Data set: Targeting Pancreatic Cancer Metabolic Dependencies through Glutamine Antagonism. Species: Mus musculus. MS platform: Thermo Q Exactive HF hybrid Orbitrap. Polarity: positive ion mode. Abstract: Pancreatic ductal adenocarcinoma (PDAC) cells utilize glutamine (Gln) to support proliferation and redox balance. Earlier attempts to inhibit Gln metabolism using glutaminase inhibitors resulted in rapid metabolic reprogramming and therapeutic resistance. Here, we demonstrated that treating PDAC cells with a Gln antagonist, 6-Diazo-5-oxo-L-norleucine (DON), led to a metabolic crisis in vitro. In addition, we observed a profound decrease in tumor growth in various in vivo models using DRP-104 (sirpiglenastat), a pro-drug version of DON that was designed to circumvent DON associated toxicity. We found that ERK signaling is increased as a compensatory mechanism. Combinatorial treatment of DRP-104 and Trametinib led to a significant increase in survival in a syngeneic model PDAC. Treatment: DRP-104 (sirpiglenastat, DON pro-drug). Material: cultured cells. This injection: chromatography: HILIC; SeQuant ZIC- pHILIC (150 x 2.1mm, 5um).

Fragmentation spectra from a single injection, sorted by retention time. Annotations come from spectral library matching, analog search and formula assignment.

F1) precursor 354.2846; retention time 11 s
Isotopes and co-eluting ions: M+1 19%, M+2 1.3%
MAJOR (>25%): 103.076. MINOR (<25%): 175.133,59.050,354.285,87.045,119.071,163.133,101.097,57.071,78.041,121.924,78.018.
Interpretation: Likely formula C17H36O6 ([M+NH4]+, ion C17H40NO6+).
Chance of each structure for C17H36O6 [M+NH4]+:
- CCCCOCCOCCOCOCCOCCOCCCC, p=42%
- other, p=58%
Peak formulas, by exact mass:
- 354.285: precursor
- 175.133: C9H19O3+
- 163.133: C8H19O3+
- 119.071: C5H11O3+
- 103.076: C5H11O2+
- 101.097: C6H13O+
- 87.045: C4H7O2+
- 59.050: C3H7O+

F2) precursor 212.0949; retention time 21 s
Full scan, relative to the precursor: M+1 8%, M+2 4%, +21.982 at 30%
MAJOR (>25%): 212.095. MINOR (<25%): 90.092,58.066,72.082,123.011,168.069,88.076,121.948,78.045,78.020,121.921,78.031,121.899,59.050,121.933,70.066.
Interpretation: Composition C7H18NO4S+; not identified further.
Chance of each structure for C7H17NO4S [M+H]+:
- C[N+](C)(CCO)CCCS(=O)(=O)[O-], p=30%
- other, p=70%
Peak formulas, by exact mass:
- 212.095: precursor
- 168.069: C5H14NO3S+ loss of C2H4O
- 123.011: C3H7O3S+ loss of C4H11NO
- 90.092: C4H12NO+
- 88.076: C4H10NO+
- 78.020: CH4NO3+
- 72.082: C4H10N+
- 70.066: C4H8N+
- 59.050: C3H7O+
- 58.066: C3H8N+

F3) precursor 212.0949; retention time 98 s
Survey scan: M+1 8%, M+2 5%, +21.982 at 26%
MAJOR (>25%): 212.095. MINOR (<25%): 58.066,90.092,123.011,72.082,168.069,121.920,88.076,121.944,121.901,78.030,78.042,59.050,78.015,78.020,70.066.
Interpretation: Composition C7H18NO4S+; not identified further.
Chance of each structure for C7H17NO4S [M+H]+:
- C[N+](C)(CCO)CCCS(=O)(=O)[O-], p=30%
- other, p=70%
Peak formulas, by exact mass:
- 212.095: precursor
- 168.069: C5H14NO3S+ loss of C2H4O
- 123.011: C3H7O3S+ loss of C4H11NO
- 90.092: C4H12NO+
- 88.076: C4H10NO+
- 78.020: CH4NO3+
- 72.082: C4H10N+
- 70.066: C4H8N+
- 59.050: C3H7O+
- 58.066: C3H8N+

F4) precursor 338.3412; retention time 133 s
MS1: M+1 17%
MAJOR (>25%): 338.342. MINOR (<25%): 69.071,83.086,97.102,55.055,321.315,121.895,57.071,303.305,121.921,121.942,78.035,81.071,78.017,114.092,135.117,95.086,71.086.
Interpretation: Likely formula C22H43NO ([M+H]+, ion C22H44NO+).
Peak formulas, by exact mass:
- 338.342: precursor
- 303.305: C22H39+ loss of H2O + NH3
- 135.117: C10H15+
- 114.092: C6H12NO+
- 97.102: C7H13+
- 95.086: C7H11+
- 83.086: C6H11+
- 81.071: C6H9+
- 71.086: C5H11+
- 69.071: C5H9+
- 57.071: C4H9+
- 55.055: C4H7+

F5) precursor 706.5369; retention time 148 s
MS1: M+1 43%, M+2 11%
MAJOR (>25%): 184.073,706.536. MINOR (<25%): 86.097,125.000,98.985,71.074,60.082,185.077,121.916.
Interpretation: Lipid: PC 30:0 (C38H76NO8P, [M+H]+).
Peak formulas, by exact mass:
- 706.536: precursor
- 184.073: C5H15NO4P+
- 125.000: C2H6O4P+
- 98.985: H4O4P+
- 86.097: C5H12N+

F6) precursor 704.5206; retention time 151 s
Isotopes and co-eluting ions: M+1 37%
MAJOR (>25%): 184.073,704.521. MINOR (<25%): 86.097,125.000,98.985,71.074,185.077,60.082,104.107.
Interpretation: phosphatidylcholine; PC 30:1; C38H74NO8P; [M+H]+.
Peak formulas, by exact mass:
- 704.521: precursor
- 184.073: C5H15NO4P+
- 125.000: C2H6O4P+
- 98.985: H4O4P+
- 86.097: C5H12N+
- 60.082: C3H10N+

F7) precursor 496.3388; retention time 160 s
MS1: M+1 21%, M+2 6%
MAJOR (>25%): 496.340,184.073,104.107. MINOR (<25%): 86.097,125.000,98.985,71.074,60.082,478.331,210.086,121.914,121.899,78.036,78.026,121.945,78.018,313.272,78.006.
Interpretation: [M+H]+ of LPC 16:0, C24H50NO7P (rule-based lipid annotation).
Peak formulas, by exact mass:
- 496.340: precursor
- 478.331: C24H49NO6P+ loss of H2O
- 184.073: C5H15NO4P+
- 125.000: C2H6O4P+
- 104.107: C5H14NO+
- 98.985: H4O4P+
- 86.097: C5H12N+
- 60.082: C3H10N+

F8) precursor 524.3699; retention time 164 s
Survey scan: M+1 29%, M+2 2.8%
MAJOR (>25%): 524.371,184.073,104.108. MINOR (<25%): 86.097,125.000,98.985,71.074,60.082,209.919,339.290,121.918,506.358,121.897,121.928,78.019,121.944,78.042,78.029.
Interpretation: Fragments are those of a lysophosphatidylcholine. Mass fits LPC 18:0, C26H54NO7P, as [M+H]+.
Peak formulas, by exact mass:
- 524.371: precursor
- 339.290: C21H39O3+
- 184.073: C5H15NO4P+
- 125.000: C2H6O4P+
- 104.108: C5H14NO+
- 98.985: H4O4P+
- 86.097: C5H12N+
- 78.019: CH4NO3+
- 60.082: C3H10N+

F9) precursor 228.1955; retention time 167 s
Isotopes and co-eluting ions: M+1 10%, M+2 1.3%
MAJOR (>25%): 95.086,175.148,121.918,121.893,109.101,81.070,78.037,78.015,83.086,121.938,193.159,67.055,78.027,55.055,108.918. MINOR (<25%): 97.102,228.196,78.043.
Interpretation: Composition C13H26NO2+; not identified further.
Peak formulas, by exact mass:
- 228.196: precursor
- 175.148: C13H19+ loss of 2 H2O + NH3
- 109.101: C8H13+
- 97.102: C7H13+
- 95.086: C7H11+
- 83.086: C6H11+
- 81.070: C6H9+
- 67.055: C5H7+
- 55.055: C4H7+

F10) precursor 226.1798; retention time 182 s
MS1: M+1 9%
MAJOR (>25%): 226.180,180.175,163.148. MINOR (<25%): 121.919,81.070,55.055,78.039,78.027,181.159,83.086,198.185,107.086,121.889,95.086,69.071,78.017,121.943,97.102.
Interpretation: Composition C13H24NO2+; not identified further.
Chance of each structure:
- 13-amino-13-oxotridecanoic acid, NC(=O)CCCCCCCCCCCC(=O)O as [M+H-H2O]+ (in silico), p=8%
- 12-cyanododecanoic acid, N#CCCCCCCCCCCCC(=O)O as [M+H]+, p=3%
- other, p=89%
Peak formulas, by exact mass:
- 226.180: precursor
- 198.185: C12H24NO+ loss of CO
- 181.159: C12H21O+ loss of CH3NO
- 180.175: C12H22N+ loss of CH2O2
- 163.148: C12H19+ loss of CH5NO2
- 107.086: C8H11+
- 97.102: C7H13+
- 95.086: C7H11+
- 83.086: C6H11+
- 81.070: C6H9+
- 69.071: C5H9+
- 55.055: C4H7+

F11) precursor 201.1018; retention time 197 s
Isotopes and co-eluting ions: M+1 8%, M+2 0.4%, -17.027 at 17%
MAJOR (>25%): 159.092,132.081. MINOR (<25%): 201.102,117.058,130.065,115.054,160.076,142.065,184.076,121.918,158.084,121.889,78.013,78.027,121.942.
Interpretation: Composition C12H13N2O+; not identified further.
Peak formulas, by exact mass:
- 201.102: precursor
- 160.076: C10H10NO+ loss of C2H3N
- 159.092: C10H11N2+ loss of C2H2O
- 142.065: C10H8N+ loss of C2H5NO
- 132.081: C9H10N+ loss of C3H3NO
- 130.065: C9H8N+ loss of C3H5NO
- 115.054: C9H7+ loss of C3H6N2O

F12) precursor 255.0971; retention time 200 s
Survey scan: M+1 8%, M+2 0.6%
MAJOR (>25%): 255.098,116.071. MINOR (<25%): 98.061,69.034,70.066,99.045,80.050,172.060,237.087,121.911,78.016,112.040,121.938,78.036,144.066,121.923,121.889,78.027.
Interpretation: Ion formula probably C11H15N2O5+.
Peak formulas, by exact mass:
- 255.098: precursor
- 144.066: C6H10NO3+
- 116.071: C5H10NO2+
- 112.040: C5H6NO2+
- 99.045: C5H7O2+
- 98.061: C5H8NO+
- 80.050: C5H6N+
- 70.066: C4H8N+
- 69.034: C4H5O+

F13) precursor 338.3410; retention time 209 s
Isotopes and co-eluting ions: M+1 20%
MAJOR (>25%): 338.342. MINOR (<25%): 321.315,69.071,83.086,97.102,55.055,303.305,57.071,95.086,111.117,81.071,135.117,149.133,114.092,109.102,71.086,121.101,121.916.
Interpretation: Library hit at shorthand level: FA 22:1 amide | C22H43NO | [M+H]+.
Peak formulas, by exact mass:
- 338.342: precursor
- 303.305: C22H39+ loss of H2O + NH3
- 149.133: C11H17+
- 135.117: C10H15+
- 121.101: C9H13+
- 114.092: C6H12NO+
- 111.117: C8H15+
- 109.102: C8H13+
- 97.102: C7H13+
- 95.086: C7H11+
- 83.086: C6H11+
- 81.071: C6H9+
- 71.086: C5H11+
- 69.071: C5H9+
- 57.071: C4H9+
- 55.055: C4H7+

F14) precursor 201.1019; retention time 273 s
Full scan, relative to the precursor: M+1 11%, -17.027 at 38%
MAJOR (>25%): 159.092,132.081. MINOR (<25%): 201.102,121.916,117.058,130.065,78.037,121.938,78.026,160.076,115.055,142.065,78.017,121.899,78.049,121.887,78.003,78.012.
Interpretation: Composition C12H13N2O+; not identified further.
Peak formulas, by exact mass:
- 201.102: precursor
- 160.076: C10H10NO+ loss of C2H3N
- 159.092: C10H11N2+ loss of C2H2O
- 142.065: C10H8N+ loss of C2H5NO
- 132.081: C9H10N+ loss of C3H3NO
- 130.065: C9H8N+ loss of C3H5NO
- 115.055: C9H7+ loss of C3H6N2O

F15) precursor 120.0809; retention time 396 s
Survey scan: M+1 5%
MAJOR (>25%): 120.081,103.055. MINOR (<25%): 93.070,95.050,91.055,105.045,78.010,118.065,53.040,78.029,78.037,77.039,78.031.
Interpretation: Composition C8H10N+; not identified further.
Peak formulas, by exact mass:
- 120.081: precursor
- 103.055: C8H7+ loss of NH3
- 93.070: C7H9+ loss of HCN
- 91.055: C7H7+ loss of CH3N

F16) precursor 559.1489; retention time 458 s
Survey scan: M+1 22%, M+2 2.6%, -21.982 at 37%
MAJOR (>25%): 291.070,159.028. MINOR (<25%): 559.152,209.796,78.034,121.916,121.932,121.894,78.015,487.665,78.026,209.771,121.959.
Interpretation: Composition C20H24N8NaO10+; not identified further. Class: Purine nucleosides.
Peak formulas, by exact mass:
- 559.152: precursor
- 78.034: C5H4N+

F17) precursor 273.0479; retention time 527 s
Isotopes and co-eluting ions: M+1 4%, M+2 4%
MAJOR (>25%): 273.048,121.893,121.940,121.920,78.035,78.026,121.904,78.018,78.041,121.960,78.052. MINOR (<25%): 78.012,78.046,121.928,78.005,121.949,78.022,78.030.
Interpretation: Not annotated.

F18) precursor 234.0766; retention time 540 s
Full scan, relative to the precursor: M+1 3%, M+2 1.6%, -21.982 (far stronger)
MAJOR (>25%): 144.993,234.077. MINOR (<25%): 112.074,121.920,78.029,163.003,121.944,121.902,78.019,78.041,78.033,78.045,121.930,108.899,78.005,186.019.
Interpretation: Composition C7H17NNaO4S+; not identified further. Another ion of the same compound would help confirm this.
Peak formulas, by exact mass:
- 234.077: precursor
- 144.993: C3H6NaO3S+ loss of C4H11NO
- 112.074: C4H11NNaO+

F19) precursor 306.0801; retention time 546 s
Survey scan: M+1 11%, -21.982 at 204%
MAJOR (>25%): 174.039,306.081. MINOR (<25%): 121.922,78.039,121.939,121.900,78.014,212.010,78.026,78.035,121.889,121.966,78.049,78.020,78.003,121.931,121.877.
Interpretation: Likely formula C10H13N5O5 ([M+Na]+, ion C10H13N5NaO5+). Another ion of the same compound would help confirm this.

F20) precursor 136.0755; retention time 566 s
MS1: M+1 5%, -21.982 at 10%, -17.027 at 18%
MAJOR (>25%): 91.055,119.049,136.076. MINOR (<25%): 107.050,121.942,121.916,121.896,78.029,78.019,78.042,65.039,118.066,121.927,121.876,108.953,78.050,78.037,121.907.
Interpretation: Composition C8H10NO+; not identified further. May be an in-source fragment.
Peak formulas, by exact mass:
- 136.076: precursor
- 119.049: C8H7O+ loss of NH3
- 107.050: C7H7O+ loss of CH3N
- 91.055: C7H7+ loss of CH3NO

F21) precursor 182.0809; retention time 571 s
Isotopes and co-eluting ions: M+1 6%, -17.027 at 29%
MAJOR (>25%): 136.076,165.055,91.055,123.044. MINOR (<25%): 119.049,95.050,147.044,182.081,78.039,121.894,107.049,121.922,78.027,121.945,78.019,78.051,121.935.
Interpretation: C9H11NO3, seen as [M+H]+. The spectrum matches Tyrosine, NC(Cc1ccc(O)cc1)C(=O)O (MSI level 2).
Peak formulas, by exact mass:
- 182.081: precursor
- 165.055: C9H9O3+ loss of NH3
- 147.044: C9H7O2+ loss of H2O + NH3
- 136.076: C8H10NO+ loss of CH2O2
- 123.044: C7H7O2+ loss of C2H5NO
- 119.049: C8H7O+ loss of CH5NO2
- 107.049: C7H7O+ loss of C2H5NO2
- 95.050: C6H7O+ loss of C3H5NO2
- 91.055: C7H7+ loss of C2H5NO3

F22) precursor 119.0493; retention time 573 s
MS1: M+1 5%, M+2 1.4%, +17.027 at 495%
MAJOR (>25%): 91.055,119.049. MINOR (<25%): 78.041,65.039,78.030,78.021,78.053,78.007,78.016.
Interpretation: Composition C8H7O+; not identified further. Another ion of the same compound would help confirm this.
Peak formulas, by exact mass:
- 119.049: precursor
- 91.055: C7H7+ loss of CO
- 65.039: C5H5+ loss of C3H2O

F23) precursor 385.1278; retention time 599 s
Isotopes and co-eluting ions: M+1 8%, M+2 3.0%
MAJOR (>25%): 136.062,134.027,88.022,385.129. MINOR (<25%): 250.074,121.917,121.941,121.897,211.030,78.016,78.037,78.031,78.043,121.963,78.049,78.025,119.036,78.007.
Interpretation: [M+H]+ of S-adenosylhomocysteine (C14H20N6O5S); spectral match. Nc1ncnc2c1ncn2C1OC(CSCCC(N)C(=O)O)C(O)C1O.
Peak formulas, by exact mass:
- 385.129: precursor
- 134.027: C4H8NO2S+
- 119.036: C5H3N4+
- 88.022: C3H6NS+

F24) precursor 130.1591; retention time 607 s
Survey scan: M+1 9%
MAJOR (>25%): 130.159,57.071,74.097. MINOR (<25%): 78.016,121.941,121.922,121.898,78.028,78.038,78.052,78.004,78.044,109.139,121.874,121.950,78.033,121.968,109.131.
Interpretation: Composition C8H20N+; not identified further.
Peak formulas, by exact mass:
- 130.159: precursor
- 74.097: C4H12N+ loss of C4H8
- 57.071: C4H9+ loss of C4H11N

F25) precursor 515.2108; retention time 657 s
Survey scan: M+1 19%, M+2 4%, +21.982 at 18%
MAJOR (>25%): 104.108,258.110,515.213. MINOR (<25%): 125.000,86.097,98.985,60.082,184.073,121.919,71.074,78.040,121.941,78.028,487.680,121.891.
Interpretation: Composition C16H41N2O12P2+; not identified further.
Peak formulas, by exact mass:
- 515.213: precursor
- 258.110: C12H18O6+•
- 184.073: C5H15NO4P+
- 125.000: C2H6O4P+
- 104.108: C5H14NO+
- 98.985: H4O4P+
- 86.097: C5H12N+
- 60.082: C3H10N+

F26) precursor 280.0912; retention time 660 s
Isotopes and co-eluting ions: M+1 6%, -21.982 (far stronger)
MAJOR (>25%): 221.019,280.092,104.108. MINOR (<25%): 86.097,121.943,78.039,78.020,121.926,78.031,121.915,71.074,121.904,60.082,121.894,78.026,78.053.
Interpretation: Glycero-3-phosphocholine, C[N+](C)(C)CCOP(=O)([O-])OCC(O)CO; C8H20NO6P, [M+Na]+. No standard was run.
Chance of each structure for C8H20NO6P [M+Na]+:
- Glycero-3-phosphocholine, C[N+](C)(C)CCOP(=O)([O-])OCC(O)CO, p=96%
- other, p=4%
Peak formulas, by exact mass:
- 280.092: precursor
- 221.019: C5H11NaO6P+ loss of C3H9N
- 104.108: C5H14NO+ choline
- 86.097: C5H12N+

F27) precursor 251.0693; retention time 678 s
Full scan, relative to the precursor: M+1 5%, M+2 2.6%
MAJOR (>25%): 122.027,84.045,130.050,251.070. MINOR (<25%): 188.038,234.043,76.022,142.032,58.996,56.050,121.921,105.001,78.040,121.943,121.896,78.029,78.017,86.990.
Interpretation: Level 2: gamma-Glutamylcysteine | C8H14N2O5S | [M+H]+ | C(CC(=O)NC(CS)C(=O)O)C(N)C(=O)O.
Peak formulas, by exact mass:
- 251.070: precursor
- 188.038: C7H10NO3S+ loss of CH5NO2
- 142.032: C6H8NOS+
- 130.050: C5H8NO3+
- 122.027: C3H8NO2S+
- 105.001: C3H5O2S+
- 86.990: C3H3OS+
- 84.045: C4H6NO+
- 76.022: C2H6NS+

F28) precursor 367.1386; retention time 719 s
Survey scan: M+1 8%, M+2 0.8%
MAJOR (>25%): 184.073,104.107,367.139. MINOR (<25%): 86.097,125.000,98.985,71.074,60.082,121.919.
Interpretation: Composition C10H29N2O8P2+; not identified further. Another ion of the same compound would help confirm this.
Peak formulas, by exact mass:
- 367.139: precursor
- 184.073: C5H15NO4P+
- 125.000: C2H6O4P+
- 104.107: C5H14NO+
- 98.985: H4O4P+
- 86.097: C5H12N+
- 60.082: C3H10N+

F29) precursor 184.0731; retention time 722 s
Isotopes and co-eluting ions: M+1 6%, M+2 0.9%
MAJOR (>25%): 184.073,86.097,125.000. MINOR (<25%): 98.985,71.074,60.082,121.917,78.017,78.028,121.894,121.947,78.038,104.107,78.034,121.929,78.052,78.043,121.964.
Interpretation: Composition C5H15NO4P+; not identified further.
Peak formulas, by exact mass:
- 184.073: precursor
- 125.000: C2H6O4P+ loss of C3H9N
- 104.107: C5H14NO+ loss of HPO3
- 98.985: H4O4P+ loss of C5H11N
- 86.097: C5H12N+ loss of H3PO4
- 78.034: C5H4N+
- 60.082: C3H10N+
